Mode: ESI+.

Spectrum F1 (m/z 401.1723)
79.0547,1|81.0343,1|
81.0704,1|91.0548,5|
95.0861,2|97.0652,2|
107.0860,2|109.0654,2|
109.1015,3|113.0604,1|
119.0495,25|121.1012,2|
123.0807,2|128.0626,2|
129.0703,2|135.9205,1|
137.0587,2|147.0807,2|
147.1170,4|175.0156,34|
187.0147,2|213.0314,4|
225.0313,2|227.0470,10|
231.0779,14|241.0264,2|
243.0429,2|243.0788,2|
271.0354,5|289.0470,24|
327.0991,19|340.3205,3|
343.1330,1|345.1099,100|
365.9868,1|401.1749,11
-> No confident match or formula. tR 576 s.

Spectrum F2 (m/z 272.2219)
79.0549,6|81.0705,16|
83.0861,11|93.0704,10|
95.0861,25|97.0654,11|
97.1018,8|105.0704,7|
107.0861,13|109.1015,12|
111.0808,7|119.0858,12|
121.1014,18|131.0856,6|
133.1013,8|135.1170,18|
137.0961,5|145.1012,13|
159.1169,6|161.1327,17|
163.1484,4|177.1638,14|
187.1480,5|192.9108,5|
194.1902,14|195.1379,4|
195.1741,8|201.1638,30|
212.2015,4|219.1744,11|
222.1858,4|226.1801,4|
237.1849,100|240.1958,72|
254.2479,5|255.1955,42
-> The ion is C15H30NO3+. Confidence 1.00. tR 577 s.
Annotated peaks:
  79.0549 C6H7+
  81.0705 C6H9+
  83.0861 C6H11+
  93.0704 C7H9+
  95.0861 C7H11+
  97.0654 C6H9O+
  97.1018 C7H13+
  105.0704 C8H9+
  107.0861 C8H11+
  109.1015 C8H13+
  111.0808 C7H11O+
  119.0858 C9H11+
  121.1014 C9H13+
  131.0856 C10H11+
  133.1013 C10H13+
  135.1170 C10H15+
  137.0961 C9H13O+
  145.1012 C11H13+
  159.1169 C12H15+
  161.1327 C12H17+
  163.1484 C12H19+
  177.1638 C13H21+ (C2H9NO3 lost)
  187.1480 C14H19+ (CH11NO3 lost)
  194.1902 C13H24N+ (C2H6O3 lost)
  195.1379 C12H19O2+ (C3H11NO lost)
  195.1741 C13H23O+ (C2H7NO2 lost)
  201.1638 C15H21+ (H9NO3 lost)
  212.2015 C13H26NO+ (C2H4O2 lost)
  219.1744 C15H23O+ (2 H2O + NH3 lost)
  222.1858 C14H24NO+ (CH6O2 lost)
  226.1801 C13H24NO2+ (C2H6O lost)
  237.1849 C15H25O2+ (H2O + NH3 lost)
  240.1958 C14H26NO2+ (CH4O lost)
  255.1955 C15H27O3+ (NH3 lost)

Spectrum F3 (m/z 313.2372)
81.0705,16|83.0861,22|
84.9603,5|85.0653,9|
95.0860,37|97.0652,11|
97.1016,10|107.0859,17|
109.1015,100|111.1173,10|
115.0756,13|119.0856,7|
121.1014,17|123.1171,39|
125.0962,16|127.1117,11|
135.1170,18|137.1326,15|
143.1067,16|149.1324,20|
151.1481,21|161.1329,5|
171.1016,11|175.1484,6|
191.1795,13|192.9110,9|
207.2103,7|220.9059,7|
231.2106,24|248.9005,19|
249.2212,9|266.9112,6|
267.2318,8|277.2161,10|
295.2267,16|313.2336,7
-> The ion is C18H33O4+. Confidence 1.00. tR 578 s.
Annotated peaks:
  81.0705 C6H9+
  83.0861 C6H11+
  85.0653 C5H9O+
  95.0860 C7H11+
  97.0652 C6H9O+
  97.1016 C7H13+
  107.0859 C8H11+
  109.1015 C8H13+
  111.1173 C8H15+
  115.0756 C6H11O2+
  119.0856 C9H11+
  121.1014 C9H13+
  123.1171 C9H15+
  125.0962 C8H13O+
  127.1117 C8H15O+
  135.1170 C10H15+
  137.1326 C10H17+
  143.1067 C8H15O2+
  149.1324 C11H17+
  151.1481 C11H19+
  161.1329 C12H17+
  171.1016 C9H15O3+
  191.1795 C14H23+
  231.2106 C17H27+ (CH6O4 lost)
  249.2212 C17H29O+ (CH2O2 + H2O lost)

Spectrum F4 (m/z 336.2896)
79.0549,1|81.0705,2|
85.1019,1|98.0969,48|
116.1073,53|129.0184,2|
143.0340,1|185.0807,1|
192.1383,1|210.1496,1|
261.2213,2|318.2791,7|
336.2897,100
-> Ion C21H38NO2+, likely [M+H]+ of C21H37NO2; structure open. Confidence 0.97. tR 582 s.
Annotated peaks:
  98.0969 C6H12N+
  116.1073 C6H14NO+
  336.2897 precursor

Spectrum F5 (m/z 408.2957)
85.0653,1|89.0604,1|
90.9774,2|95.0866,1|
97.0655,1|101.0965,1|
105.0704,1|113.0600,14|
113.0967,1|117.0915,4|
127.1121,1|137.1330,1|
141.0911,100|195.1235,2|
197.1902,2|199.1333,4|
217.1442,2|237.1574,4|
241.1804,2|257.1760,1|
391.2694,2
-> Ion C20H42NO7+, likely [M+NH4]+ of C20H38O7; structure open. Class: Carboxylic acids and derivatives. Confidence 0.90. tR 583 s.
Annotated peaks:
  113.0600 C6H9O2+
  141.0911 C8H13O2+
  199.1333 C11H19O3+

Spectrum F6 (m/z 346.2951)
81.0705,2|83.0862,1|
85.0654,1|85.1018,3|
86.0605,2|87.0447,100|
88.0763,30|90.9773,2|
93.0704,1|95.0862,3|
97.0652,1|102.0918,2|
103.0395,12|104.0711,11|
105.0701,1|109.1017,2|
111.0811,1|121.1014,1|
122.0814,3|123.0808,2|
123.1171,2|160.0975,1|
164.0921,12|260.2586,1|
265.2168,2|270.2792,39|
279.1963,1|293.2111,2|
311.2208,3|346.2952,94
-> The ion is C19H40NO4+. Confidence 0.98. tR 583 s.
Annotated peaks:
  87.0447 C4H7O2+
  88.0763 C4H10NO+
  103.0395 C4H7O3+
  104.0711 C4H10NO2+
  164.0921 C6H14NO4+
  270.2792 C17H36NO+ (C2H4O3 lost)
  346.2952 precursor

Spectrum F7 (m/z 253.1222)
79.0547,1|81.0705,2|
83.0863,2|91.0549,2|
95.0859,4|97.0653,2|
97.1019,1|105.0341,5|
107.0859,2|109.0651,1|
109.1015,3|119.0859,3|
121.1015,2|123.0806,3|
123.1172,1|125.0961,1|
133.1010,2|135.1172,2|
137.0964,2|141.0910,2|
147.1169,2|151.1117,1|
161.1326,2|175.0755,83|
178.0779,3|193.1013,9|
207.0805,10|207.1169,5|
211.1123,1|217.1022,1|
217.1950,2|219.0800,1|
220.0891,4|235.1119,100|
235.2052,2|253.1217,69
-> Ion C17H17O2+, likely [M+H]+ of C17H16O2; structure open. Confidence 0.97. tR 585 s.
Annotated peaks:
  105.0341 C7H5O+
  175.0755 C11H11O2+ (C6H6 lost)
  193.1013 C15H13+ (C2H4O2 lost)
  207.0805 C15H11O+ (C2H6O lost)
  207.1169 C16H15+ (CH2O2 lost)
  235.1119 C17H15O+ (H2O lost)
  253.1217 precursor

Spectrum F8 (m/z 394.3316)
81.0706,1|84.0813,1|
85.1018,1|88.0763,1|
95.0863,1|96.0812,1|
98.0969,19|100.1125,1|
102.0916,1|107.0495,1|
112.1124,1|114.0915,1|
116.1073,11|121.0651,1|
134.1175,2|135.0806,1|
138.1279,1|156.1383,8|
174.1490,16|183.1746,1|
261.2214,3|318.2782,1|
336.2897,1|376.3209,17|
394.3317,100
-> Ion C24H44NO3+, likely [M+H]+ of C24H43NO3; structure open. Confidence 0.90. tR 587 s.
Annotated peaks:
  81.0706 C6H9+
  85.1018 C6H13+
  88.0763 C4H10NO+
  98.0969 C6H12N+
  102.0916 C5H12NO+
  112.1124 C7H14N+
  114.0915 C6H12NO+
  116.1073 C6H14NO+
  134.1175 C6H16NO2+
  135.0806 C9H11O+
  156.1383 C9H18NO+
  174.1490 C9H20NO2+
  183.1746 C12H23O+
  261.2214 C18H29O+
  394.3317 precursor

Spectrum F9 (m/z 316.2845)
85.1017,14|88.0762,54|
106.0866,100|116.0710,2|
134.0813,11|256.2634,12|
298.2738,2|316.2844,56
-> The ion is C18H38NO3+. Confidence 1.00. tR 587 s.
Annotated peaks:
  85.1017 C6H13+
  88.0762 C4H10NO+
  106.0866 C4H12NO2+
  134.0813 C5H12NO3+
  256.2634 C16H34NO+ (C2H4O2 lost)
  316.2844 precursor

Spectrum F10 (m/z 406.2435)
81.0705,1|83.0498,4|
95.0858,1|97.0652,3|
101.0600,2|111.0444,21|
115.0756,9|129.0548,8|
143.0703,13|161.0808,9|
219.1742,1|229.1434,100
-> Ion C19H36NO8+, likely [M+NH4]+ of C19H32O8; structure open. Confidence 0.99. tR 588 s.
Chance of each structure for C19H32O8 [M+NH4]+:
  COC(=O)CCCCC(=O)OCC(C)(C)COC(=O)CCCCC(=O)OC (in silico), p=0.12
  something else, p=0.88
Annotated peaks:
  111.0444 C6H7O2+
  115.0756 C6H11O2+
  129.0548 C6H9O3+
  143.0703 C7H11O3+
  161.0808 C7H13O4+
  229.1434 C12H21O4+

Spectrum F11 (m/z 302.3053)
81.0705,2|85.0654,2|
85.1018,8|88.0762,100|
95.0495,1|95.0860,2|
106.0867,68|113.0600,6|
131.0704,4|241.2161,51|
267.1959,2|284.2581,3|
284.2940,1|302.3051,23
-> The ion is C18H40NO2+. Confidence 1.00. tR 592 s.
Chance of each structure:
  stearic acid, CCCCCCCCCCCCCCCCCC(=O)O as [M+NH4]+, p=0.30
  2,2'-(Tetradecylimino)diethanol, CCCCCCCCCCCCCCN(CCO)CCO as [M+H]+, p=0.06
  something else, p=0.64
Annotated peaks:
  85.1018 C6H13+
  88.0762 C4H10NO+
  106.0867 C4H12NO2+
  302.3051 precursor

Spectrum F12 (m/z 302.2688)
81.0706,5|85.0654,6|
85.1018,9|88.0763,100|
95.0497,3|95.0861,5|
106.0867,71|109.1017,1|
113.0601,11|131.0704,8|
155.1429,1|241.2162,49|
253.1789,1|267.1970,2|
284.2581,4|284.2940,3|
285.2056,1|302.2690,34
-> Ion C17H36NO3+, likely [M+H]+ of C17H35NO3; structure open. Confidence 0.99. tR 593 s.
Chance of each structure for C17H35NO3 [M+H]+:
  N,N-bis(2-hydroxyethyl)tridecanamide, CCCCCCCCCCCCC(=O)N(CCO)CCO, p=0.48
  2-(2-hydroxyethylamino)ethyl tridecanoate, CCCCCCCCCCCCC(=O)OCCNCCO, p=0.06
  something else, p=0.46
Annotated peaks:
  81.0706 C6H9+
  85.0654 C5H9O+
  85.1018 C6H13+
  88.0763 C4H10NO+
  95.0861 C7H11+
  106.0867 C4H12NO2+
  113.0601 C6H9O2+
  131.0704 C6H11O3+
  241.2162 C15H29O2+ (C2H7NO lost)
  302.2690 precursor

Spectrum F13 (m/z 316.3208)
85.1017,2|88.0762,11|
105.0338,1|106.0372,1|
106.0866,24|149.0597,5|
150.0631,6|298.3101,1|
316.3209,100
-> The ion is C19H42NO2+. Confidence 0.99. tR 594 s.
Annotated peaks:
  85.1017 C6H13+
  316.3209 precursor

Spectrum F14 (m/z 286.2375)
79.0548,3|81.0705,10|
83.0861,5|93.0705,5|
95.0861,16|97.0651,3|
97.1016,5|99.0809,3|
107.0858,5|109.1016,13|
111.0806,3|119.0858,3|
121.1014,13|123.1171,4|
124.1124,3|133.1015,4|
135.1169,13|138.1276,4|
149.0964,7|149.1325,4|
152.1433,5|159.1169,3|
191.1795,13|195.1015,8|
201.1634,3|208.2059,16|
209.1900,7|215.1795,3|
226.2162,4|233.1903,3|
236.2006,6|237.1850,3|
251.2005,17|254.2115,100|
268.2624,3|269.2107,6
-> Ion C16H32NO3+, likely [M+H]+ of C16H31NO3; structure open. Confidence 0.97. tR 598 s.
Annotated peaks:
  81.0705 C6H9+
  83.0861 C6H11+
  93.0705 C7H9+
  95.0861 C7H11+
  97.1016 C7H13+
  107.0858 C8H11+
  109.1016 C8H13+
  121.1014 C9H13+
  123.1171 C9H15+
  135.1169 C10H15+
  149.0964 C10H13O+
  149.1325 C11H17+
  152.1433 C10H18N+
  191.1795 C14H23+ (C2H9NO3 lost)
  208.2059 C14H26N+ (C2H6O3 lost)
  209.1900 C14H25O+ (C2H7NO2 lost)
  251.2005 C16H27O2+ (H2O + NH3 lost)
  254.2115 C15H28NO2+ (CH4O lost)

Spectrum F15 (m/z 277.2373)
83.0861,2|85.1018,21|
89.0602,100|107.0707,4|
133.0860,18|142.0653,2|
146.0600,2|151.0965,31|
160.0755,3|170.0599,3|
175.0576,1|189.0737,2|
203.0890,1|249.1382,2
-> The ion is C15H33O4+. Confidence 1.00. tR 598 s.
Annotated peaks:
  85.1018 C6H13+
  107.0707 C4H11O3+
  151.0965 C6H15O4+

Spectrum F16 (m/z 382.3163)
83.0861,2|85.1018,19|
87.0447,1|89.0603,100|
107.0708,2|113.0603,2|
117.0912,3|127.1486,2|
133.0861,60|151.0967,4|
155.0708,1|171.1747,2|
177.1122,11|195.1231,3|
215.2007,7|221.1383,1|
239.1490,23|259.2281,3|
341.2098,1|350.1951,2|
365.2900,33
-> Ion C19H44NO6+, likely [M+NH4]+ of C19H40O6; structure open. Confidence 1.00. tR 599 s.
Chance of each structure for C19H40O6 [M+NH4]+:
  3,6,9,12,15-Pentaoxatetracosan-1-ol, CCCCCCCCCOCCOCCOCCOCCOCCO, p=0.30
  CC(C)CCCCCCOCCOCCOCCOCCOCCO, p=0.05
  CCCCCC(C)CCOCCOCCOCCOCCOCCO, p=0.03
  something else, p=0.62
Annotated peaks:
  85.1018 C6H13+
  89.0603 C4H9O2+
  133.0861 C6H13O3+
  151.0967 C6H15O4+
  177.1122 C8H17O4+
  239.1490 C10H23O6+
  365.2900 C19H41O6+ (NH3 lost)

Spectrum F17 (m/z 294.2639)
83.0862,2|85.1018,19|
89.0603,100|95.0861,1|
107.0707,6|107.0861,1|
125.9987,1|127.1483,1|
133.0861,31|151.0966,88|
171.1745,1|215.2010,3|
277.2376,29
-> Ion C15H36NO4+, likely [M+NH4]+ of C15H32O4; structure open. Confidence 0.99. tR 600 s.
Chance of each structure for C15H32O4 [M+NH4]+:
  2-[2-(2-nonoxyethoxy)ethoxy]ethanol, CCCCCCCCCOCCOCCOCCO, p=0.45
  2-[2-[2-(7-methyloctoxy)ethoxy]ethoxy]ethanol, CC(C)CCCCCCOCCOCCOCCO, p=0.04
  something else, p=0.51
Annotated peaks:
  85.1018 C6H13+
  107.0707 C4H11O3+
  151.0966 C6H15O4+
  277.2376 C15H33O4+ (NH3 lost)

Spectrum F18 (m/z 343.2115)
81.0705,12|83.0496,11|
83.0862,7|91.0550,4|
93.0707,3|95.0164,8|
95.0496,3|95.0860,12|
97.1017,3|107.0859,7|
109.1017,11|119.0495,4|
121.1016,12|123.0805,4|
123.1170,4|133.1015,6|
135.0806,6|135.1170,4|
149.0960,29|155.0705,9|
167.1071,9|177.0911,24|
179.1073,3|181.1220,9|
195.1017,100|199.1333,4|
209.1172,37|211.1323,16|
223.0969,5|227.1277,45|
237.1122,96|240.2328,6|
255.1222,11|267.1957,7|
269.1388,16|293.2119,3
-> Ion C18H31O6+, likely [M+H]+ of C18H30O6; structure open. Confidence 0.92. tR 602 s.
Annotated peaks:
  81.0705 C6H9+
  83.0496 C5H7O+
  83.0862 C6H11+
  95.0860 C7H11+
  107.0859 C8H11+
  109.1017 C8H13+
  121.1016 C9H13+
  123.0805 C8H11O+
  133.1015 C10H13+
  135.0806 C9H11O+
  135.1170 C10H15+
  149.0960 C10H13O+
  155.0705 C8H11O3+
  167.1071 C10H15O2+
  177.0911 C11H13O2+
  181.1220 C11H17O2+
  195.1017 C11H15O3+
  209.1172 C12H17O3+
  227.1277 C12H19O4+
  267.1957 C16H27O3+ (C2H4O3 lost)
  269.1388 C14H21O5+ (C4H10O lost)

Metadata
Mass spectrometer: Q Exactive
Method: positive mode
Run type: blank
Study: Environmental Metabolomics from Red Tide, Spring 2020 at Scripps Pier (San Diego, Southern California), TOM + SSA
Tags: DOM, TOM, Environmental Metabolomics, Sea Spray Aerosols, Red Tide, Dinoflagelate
